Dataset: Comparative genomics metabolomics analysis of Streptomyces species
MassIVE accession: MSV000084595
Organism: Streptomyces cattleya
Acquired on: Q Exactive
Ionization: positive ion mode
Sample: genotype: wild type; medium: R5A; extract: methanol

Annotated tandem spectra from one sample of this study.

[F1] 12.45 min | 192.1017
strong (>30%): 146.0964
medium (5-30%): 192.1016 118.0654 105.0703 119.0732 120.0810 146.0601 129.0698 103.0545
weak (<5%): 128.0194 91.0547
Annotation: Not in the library, but it fragments like 2-Hydroxy-N-phenylpropanamide (CC(O)C(=O)Nc1ccccc1) offset by +26.0157 = +C2H2. Formula C11H13NO2, [M+H]+. Most simply C2H2 more (two carbons and a double bond), position undetermined. The scaffold is a hypothesis.

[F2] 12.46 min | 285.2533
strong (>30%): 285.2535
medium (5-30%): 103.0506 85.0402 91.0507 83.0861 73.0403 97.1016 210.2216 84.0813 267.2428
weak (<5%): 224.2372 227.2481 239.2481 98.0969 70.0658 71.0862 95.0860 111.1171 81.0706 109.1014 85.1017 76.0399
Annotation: The ion is C16H33N2O2+. (p = 0.98)

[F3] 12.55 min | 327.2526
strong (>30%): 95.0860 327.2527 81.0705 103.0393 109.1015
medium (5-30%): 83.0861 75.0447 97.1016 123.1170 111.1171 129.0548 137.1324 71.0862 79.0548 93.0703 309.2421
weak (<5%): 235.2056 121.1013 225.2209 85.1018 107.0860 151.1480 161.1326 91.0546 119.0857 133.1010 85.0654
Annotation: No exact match. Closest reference: 2,4-dihydroxyheptadecyl acetate, CCCCCCCCCCCCCC(O)CC(O)COC(C)=O ([M+H]+ 331.2843), shifted by -4.0313 (-H4). That gives C19H34O4 ([M+H]+). The scaffold is a hypothesis.

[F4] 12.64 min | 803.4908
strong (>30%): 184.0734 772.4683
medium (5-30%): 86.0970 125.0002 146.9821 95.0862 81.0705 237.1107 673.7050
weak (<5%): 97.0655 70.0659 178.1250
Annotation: No annotation.

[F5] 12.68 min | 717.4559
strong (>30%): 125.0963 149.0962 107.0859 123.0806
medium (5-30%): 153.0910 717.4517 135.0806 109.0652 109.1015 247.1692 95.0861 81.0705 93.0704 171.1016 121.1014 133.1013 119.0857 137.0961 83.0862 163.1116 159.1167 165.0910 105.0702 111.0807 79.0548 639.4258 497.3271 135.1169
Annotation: The ion is C41H65O10+. (p = 0.93)

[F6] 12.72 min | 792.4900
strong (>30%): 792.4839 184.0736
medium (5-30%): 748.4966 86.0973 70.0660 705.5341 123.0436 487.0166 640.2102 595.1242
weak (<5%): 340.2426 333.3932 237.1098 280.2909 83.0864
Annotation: No annotation.

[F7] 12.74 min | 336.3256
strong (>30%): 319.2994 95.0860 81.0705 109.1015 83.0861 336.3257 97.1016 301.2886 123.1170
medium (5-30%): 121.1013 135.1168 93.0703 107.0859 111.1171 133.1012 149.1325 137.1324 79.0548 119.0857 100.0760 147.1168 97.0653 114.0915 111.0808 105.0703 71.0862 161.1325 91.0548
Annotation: C22H42NO+; most likely C22H41NO as [M+H]+. No structure assigned. (p = 0.95)

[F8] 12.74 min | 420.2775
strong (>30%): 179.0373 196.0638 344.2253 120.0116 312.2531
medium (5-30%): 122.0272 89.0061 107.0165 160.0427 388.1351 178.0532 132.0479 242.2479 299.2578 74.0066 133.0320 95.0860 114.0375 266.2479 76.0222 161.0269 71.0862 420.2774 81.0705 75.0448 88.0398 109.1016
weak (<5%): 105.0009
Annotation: C21H42NO5S+; most likely C21H41NO5S as [M+H]+. No structure assigned. (p = 0.93).
Structure candidates for C21H41NO5S [M+H]+, most likely first: CCCCCCCCCCCCCCC(=O)NC(CSCC(O)CO)C(=O)O (in silico) 0.23; not listed 0.77

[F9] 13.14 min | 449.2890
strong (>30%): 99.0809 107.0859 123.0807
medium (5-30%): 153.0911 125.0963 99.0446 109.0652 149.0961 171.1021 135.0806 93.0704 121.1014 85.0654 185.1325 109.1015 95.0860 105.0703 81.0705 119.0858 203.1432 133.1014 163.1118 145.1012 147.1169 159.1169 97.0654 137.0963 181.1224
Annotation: Level 4: C26H41O6+.

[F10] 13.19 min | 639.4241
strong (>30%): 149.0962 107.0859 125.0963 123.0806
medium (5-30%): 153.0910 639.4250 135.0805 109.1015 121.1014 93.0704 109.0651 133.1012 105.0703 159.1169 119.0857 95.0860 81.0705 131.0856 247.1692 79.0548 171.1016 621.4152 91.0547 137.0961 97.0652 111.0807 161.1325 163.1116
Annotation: Best ion formula, uncertain: C39H59O7+. Another ion of the same compound would help confirm this. (p = 0.55)

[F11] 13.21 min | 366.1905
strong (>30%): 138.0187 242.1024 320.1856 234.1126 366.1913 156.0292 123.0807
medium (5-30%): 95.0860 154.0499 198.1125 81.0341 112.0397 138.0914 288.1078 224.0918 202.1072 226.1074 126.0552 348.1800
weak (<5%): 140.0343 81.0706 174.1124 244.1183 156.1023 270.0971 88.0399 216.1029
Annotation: C19H28NO6+; most likely C19H27NO6 as [M+H]+. No structure assigned. (p = 0.98).
Structure candidates for C19H27NO6 [M+H]+, most likely first: Harzianic acid, CCCC=CC=CC(O)=C1C(=O)C(CC(O)(C(=O)O)C(C)C)N(C)C1=O 0.45; not listed 0.55

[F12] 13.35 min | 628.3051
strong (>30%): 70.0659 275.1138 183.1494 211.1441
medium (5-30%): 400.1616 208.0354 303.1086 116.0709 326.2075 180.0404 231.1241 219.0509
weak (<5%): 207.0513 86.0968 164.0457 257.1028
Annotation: No annotation.

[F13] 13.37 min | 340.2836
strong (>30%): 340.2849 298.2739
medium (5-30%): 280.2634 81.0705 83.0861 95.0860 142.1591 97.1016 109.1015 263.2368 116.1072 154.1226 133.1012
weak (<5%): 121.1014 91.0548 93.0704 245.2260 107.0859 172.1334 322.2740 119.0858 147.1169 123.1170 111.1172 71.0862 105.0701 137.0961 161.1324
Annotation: The ion is C20H38NO3+. (p = 1.00)

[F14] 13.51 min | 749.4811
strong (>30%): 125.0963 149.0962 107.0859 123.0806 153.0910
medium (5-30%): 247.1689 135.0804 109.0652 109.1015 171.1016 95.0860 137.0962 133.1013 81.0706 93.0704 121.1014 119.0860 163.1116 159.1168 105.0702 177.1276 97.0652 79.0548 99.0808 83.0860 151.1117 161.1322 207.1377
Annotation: The ion is C42H69O11+. (p = 0.96)

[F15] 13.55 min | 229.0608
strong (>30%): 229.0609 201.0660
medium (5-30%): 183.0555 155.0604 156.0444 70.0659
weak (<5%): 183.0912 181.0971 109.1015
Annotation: C12H9N2O3+; most likely C12H8N2O3 as [M+H]+. No structure assigned. (p = 0.98).
Structure candidates for C12H8N2O3 [M+H]+, most likely first: 1-hydroxy-9H-pyrido[3,4-b]indole-3-carboxylic acid, O=C(O)c1cc2c([nH]c3ccccc32)c(O)n1 0.10; 4-oxo-1,5-dihydropyrido[3,2-b]indole-2-carboxylic acid, O=C(O)c1cc(=O)c2[nH]c3ccccc3c2[nH]1 0.04; 6-hydroxy-9H-pyrido[3,4-b]indole-3-carboxylic acid, O=C(O)c1cc2c(cn1)[nH]c1ccc(O)cc12 0.03; 8-hydroxy-9H-pyrido[3,4-b]indole-3-carboxylic acid, O=C(O)c1cc2c(cn1)[nH]c1c(O)cccc12 0.03; not listed 0.80

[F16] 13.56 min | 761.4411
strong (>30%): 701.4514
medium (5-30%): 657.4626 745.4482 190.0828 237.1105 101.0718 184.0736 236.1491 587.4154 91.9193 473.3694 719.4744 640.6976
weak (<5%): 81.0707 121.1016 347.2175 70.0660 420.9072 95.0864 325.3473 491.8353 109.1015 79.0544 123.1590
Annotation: Not annotated.

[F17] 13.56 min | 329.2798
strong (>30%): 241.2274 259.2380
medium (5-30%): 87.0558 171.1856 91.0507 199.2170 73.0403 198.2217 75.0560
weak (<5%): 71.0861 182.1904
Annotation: C18H37N2O3+; most likely C18H36N2O3 as [M+H]+. No structure assigned. (p = 0.95)

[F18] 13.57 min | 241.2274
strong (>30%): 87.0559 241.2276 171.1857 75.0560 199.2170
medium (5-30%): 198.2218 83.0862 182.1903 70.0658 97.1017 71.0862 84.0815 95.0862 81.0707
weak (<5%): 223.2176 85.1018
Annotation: The ion is C14H29N2O+. (p = 0.96)

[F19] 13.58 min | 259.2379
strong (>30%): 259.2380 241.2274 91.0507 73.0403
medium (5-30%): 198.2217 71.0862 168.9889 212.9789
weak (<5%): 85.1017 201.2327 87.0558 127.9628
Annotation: The ion is C14H31N2O2+. (p = 0.99) Possibly an in-source product of F17.

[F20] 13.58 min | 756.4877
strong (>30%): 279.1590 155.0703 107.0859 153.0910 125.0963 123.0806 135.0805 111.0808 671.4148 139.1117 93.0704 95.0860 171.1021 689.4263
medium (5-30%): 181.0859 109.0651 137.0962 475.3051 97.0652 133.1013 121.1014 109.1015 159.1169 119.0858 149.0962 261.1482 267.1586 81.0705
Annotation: C40H70NO12+; most likely C40H66O12 as [M+NH4]+. No structure assigned. (p = 0.90)

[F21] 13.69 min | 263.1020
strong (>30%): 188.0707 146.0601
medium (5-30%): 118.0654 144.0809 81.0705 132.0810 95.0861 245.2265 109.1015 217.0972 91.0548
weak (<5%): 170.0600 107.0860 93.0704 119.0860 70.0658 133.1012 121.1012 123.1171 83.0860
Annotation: C13H15N2O4+; most likely C13H14N2O4 as [M+H]+. No structure assigned. (p = 0.95).
Structure candidates for C13H14N2O4 [M+H]+, most likely first: Konbamidin, O=C(O)CNC(Cc1c[nH]c2ccccc12)C(=O)O 0.30; not listed 0.70

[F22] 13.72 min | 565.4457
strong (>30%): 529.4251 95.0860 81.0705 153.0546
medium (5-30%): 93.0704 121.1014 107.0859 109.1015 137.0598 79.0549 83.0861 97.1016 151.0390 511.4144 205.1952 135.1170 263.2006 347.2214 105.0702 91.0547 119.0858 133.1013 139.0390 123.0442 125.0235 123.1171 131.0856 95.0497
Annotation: C34H61O6+; most likely C34H60O6 as [M+H]+. No structure assigned. (p = 0.87)
